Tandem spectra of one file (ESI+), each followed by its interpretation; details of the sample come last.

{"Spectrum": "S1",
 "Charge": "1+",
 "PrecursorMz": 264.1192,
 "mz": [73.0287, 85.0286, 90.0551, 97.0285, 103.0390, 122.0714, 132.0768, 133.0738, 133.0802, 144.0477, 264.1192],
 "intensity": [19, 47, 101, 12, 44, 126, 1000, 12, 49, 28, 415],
 "annotation": ["", "C4H5O2+", "C3H8NO2+", "", "C4H7O3+", "C6H8N3+", "C4H10N3O2+", "", "", "", "C9H18N3O6+ precursor"]}
-> Ion formula C9H18N3O6+; adduct and structure open. Another ion of the same compound would help confirm this. Confidence 0.97. Eluted at 0.3 min.

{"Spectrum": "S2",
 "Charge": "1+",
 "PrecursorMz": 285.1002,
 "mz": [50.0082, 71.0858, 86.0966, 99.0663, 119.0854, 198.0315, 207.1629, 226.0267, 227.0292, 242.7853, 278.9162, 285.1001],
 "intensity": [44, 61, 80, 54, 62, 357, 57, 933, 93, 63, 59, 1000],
 "annotation": ["", "C5H11+", "C5H12N+", "", "C9H11+", "C10H9KNO+ (C4H9NO lost)", "", "C11H9KNO2+ (C3H9N lost)", "", "", "", "C14H18KN2O2+ precursor"]}
-> Ion formula C14H18KN2O2+; adduct and structure open. Another ion of the same compound would help confirm this. Confidence 0.90. Eluted at 1.2 min.

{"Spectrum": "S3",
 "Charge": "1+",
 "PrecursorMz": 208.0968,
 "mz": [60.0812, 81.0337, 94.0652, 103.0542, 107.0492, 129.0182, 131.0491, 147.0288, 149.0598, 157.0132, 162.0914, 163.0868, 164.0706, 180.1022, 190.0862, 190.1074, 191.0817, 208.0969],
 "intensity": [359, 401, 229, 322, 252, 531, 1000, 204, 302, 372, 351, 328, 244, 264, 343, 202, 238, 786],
 "annotation": ["C3H10N+", "C5H5O+", "C6H8N+", "C8H7+", "C7H7O+", "", "C9H7O+ (C2H7NO2 lost)", "", "C9H9O2+ (C2H5NO lost)", "", "C10H12NO+ (CH2O2 lost)", "", "C9H10NO2+ (C2H4O lost)", "C10H14NO2+ (CO lost)", "C11H12NO2+ (H2O lost)", "", "", "C11H14NO3+ precursor"]}
-> Ion formula C11H14NO3+; adduct and structure open. Confidence 0.98. Eluted at 0.6 min.

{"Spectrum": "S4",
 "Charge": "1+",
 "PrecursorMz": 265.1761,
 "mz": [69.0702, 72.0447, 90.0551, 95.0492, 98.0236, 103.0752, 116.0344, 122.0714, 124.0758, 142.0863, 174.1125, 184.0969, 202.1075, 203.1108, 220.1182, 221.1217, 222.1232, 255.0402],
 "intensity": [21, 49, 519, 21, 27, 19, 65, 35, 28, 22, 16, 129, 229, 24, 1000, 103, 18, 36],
 "annotation": ["", "C3H6NO+", "C3H8NO2+", "", "", "", "C4H6NO3+", "", "", "", "", "C9H14NO3+ (C2H11NO2 lost)", "C9H16NO4+ (C2H9NO lost)", "", "C9H18NO5+ (C2H7N lost)", "", "", ""]}
-> Ion formula C11H25N2O5+; adduct and structure open. Confidence 0.98. Eluted at 0.5 min.

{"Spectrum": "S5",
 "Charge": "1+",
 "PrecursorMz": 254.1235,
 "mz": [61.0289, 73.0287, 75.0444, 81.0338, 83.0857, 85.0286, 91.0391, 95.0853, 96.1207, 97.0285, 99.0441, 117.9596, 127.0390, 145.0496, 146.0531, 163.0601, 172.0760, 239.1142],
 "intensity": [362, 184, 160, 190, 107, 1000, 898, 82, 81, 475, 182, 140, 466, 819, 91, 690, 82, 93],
 "annotation": ["C2H5O2+", "C3H5O2+", "C3H7O2+", "C5H5O+", "C6H11+", "C4H5O2+", "C3H7O3+", "C7H11+", "", "C5H5O2+", "C5H7O2+", "", "C6H7O3+", "C6H9O4+", "", "C6H11O5+ (C3H9NO2 lost)", "", ""]}
-> Ion C9H20NO7+, likely [M+NH4]+ of C9H16O7; structure open. Confidence 0.95. Eluted at 8.2 min.
Candidates for C9H16O7 [M+NH4]+, with the chance of each: CC(=O)COC1OC(CO)C(O)C(O)C1O, p=0.14; 2-(hydroxymethyl)-6-(oxiran-2-ylmethoxy)oxane-3,4,5-triol, OCC1OC(OCC2CO2)C(O)C(O)C1O, p=0.08; COC1COC2C(O1)OC(CO)C(O)C2O, p=0.03; none of these, p=0.75

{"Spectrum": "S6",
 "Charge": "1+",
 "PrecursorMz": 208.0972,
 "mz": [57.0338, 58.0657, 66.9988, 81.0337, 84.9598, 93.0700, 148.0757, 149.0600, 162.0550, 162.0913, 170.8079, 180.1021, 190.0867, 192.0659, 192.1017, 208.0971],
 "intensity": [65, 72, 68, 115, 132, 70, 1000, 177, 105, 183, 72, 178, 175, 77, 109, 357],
 "annotation": ["C3H5O+", "C3H8N+", "", "C5H5O+", "", "C7H9+", "C9H10NO+ (C2H4O2 lost)", "C9H9O2+ (C2H5NO lost)", "C9H8NO2+ (C2H6O lost)", "C10H12NO+ (CH2O2 lost)", "", "C10H14NO2+ (CO lost)", "C11H12NO2+ (H2O lost)", "C10H10NO3+ (CH4 lost)", "", "C11H14NO3+ precursor"]}
-> Ion formula C11H14NO3+; adduct and structure open. Confidence 1.00. Eluted at 2.5 min.
Candidates for C11H13NO3 [M+H]+, with the chance of each: N-acetylphenylalanine, CC(=O)NC(Cc1ccccc1)C(=O)O, p=0.07; 1-(4H-furo[3,2-b]pyrrol-2-yl)propyl acetate, CCC(OC(C)=O)c1cc2[nH]ccc2o1, p=0.05; none of these, p=0.88

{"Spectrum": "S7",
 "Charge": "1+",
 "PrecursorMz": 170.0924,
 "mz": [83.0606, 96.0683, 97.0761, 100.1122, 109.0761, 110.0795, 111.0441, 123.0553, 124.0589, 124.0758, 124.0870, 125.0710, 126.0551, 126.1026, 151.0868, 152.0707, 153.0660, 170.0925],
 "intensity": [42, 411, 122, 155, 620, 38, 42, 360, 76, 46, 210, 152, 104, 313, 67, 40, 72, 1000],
 "annotation": ["C4H7N2+ (C3H5NO2 lost)", "", "C5H9N2+ (C2H3NO2 lost)", "", "C6H9N2+ (CH3NO2 lost)", "", "C6H7O2+ (CH5N3 lost)", "C6H7N2O+ (CH5NO lost)", "", "", "C6H10N3+ (CH2O2 lost)", "C6H9N2O+ (CH3NO lost)", "C6H8NO2+ (CH4N2 lost)", "C6H12N3+ (CO2 lost)", "", "", "C7H9N2O2+ (NH3 lost)", "C7H12N3O2+ precursor"]}
-> Ion formula C7H12N3O2+; adduct and structure open. Confidence 1.00. Eluted at 0.4 min.

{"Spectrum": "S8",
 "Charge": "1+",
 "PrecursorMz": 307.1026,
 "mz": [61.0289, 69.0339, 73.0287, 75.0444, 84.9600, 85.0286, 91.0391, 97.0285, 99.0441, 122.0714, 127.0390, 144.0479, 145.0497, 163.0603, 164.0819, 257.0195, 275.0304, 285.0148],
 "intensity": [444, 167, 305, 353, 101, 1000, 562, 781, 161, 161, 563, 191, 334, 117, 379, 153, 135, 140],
 "annotation": ["C2H5O2+", "C4H5O+", "C3H5O2+", "C3H7O2+", "", "C4H5O2+", "C3H7O3+", "C5H5O2+", "C5H7O2+", "", "C6H7O3+", "", "C6H9O4+", "C6H11O5+", "", "", "", ""]}
-> Ion formula C12H19O9+; adduct and structure open. Confidence 1.00. Eluted at 0.4 min.

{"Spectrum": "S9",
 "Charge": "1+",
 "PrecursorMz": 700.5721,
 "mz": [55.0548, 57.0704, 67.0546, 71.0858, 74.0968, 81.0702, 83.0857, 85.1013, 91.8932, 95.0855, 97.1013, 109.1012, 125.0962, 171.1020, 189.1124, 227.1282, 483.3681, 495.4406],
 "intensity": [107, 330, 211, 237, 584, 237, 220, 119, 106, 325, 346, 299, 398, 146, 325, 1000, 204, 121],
 "annotation": ["C4H7+", "C4H9+", "C5H7+", "C5H11+", "", "C6H9+", "C6H11+", "C6H13+", "", "C7H11+", "C7H13+", "C8H13+", "C8H13O+", "C9H15O3+", "C9H17O4+", "C12H19O4+", "C28H51O6+", "C31H59O4+"]}
-> Ion formula C40H78NO8+; adduct and structure open. Confidence 0.98. Eluted at 7.1 min.

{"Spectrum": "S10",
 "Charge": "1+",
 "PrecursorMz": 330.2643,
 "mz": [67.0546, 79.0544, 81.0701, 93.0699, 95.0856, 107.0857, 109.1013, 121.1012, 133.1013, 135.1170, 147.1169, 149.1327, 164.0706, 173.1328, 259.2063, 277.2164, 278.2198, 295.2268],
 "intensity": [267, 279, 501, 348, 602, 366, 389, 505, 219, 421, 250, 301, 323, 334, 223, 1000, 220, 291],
 "annotation": ["C5H7+", "C6H7+", "C6H9+", "C7H9+", "C7H11+", "C8H11+", "C8H13+", "C9H13+", "C10H13+", "C10H15+", "C11H15+", "C11H17+", "", "C13H17+", "C18H27O+ (H9NO3 lost)", "C18H29O2+ (2 H2O + NH3 lost)", "", "C18H31O3+ (H2O + NH3 lost)"]}
-> Ion C18H36NO4+, likely [M+NH4]+ of C18H32O4; structure open. Confidence 0.91. Eluted at 4.3 min.

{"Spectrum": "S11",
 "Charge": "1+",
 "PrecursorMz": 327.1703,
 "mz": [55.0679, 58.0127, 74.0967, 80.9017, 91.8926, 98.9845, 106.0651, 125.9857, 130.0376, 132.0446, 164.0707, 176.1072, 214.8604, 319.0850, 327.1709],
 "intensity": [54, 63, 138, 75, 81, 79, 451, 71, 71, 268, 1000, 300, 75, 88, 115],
 "annotation": ["", "", "C4H12N+", "", "", "", "C7H8N+", "", "", "C8H6NO+", "C9H10NO2+", "C11H14NO+", "", "", "C19H23N2O3+ precursor"]}
-> Ion C19H23N2O3+, likely [M+H]+ of C19H22N2O3; structure open. Confidence 0.96. Eluted at 4.2 min.
Candidates for C19H22N2O3 [M+H]+, with the chance of each: COC(=O)Nc1ccc(Cc2ccc(NC(=O)C(C)C)cc2)cc1, p=0.44; none of these, p=0.56

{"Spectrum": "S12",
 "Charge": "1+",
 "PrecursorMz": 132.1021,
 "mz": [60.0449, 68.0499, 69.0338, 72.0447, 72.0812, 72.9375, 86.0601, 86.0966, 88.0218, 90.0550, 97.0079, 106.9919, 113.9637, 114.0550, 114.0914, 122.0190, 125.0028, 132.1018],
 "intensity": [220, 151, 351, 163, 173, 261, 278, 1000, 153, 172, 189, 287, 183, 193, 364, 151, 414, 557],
 "annotation": ["C2H6NO+ (C4H8O lost)", "C4H6N+ (C2H8O2 lost)", "C4H5O+ (C2H9NO lost)", "C3H6NO+ (C3H8O lost)", "C4H10N+ (C2H4O2 lost)", "", "C4H8NO+ (C2H6O lost)", "C5H12N+ (CH2O2 lost)", "", "C3H8NO2+ (C3H6 lost)", "", "", "", "", "C6H12NO+ (H2O lost)", "", "", "C6H14NO2+ precursor"]}
-> Ion C6H14NO2+, likely [M+H]+ of C6H13NO2; structure open. Confidence 0.90. Eluted at 1.4 min.

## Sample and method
Organism or sample type: Homo sapiens
MS platform: Q Exactive
Study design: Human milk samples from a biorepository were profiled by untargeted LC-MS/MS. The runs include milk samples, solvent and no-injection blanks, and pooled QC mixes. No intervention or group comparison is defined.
Material: human milk
MassIVE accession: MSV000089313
